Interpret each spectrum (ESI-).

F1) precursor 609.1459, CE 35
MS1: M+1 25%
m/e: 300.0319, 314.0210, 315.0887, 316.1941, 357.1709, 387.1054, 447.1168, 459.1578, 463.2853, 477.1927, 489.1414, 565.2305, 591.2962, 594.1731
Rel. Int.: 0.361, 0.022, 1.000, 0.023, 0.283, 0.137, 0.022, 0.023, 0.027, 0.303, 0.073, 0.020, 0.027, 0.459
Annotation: The ion is C27H29O16-. Estimated probability 0.91. Retention time: 44.5 min.

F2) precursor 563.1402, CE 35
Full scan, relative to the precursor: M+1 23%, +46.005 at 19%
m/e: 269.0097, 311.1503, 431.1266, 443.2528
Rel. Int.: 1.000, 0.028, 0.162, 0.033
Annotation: The ion is C26H27O14-. Estimated probability 0.91. Retention time: 64.7 min.

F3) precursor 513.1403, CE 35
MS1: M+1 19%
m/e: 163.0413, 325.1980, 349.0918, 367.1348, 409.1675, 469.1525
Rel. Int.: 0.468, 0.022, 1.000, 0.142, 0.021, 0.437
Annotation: The ion is C26H25O11-. Estimated probability 0.99. Retention time: 58.8 min.

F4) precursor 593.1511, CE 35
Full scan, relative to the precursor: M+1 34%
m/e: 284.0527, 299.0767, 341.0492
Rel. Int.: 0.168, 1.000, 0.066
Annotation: The ion is C27H29O15-. Estimated probability 0.99. Retention time: 68.4 min.

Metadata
Listed for the study as a whole: Petroselinum crispum, blank sample
MS platform: LTQ-FT (Thermo Fisher Scientific)
Sample metadata: treatment: greenhouse grown; cultivar: Paramount; organism: Petroselinum crispum; tissue: shoot
Dataset: LC-MS analysis of parsley
Repository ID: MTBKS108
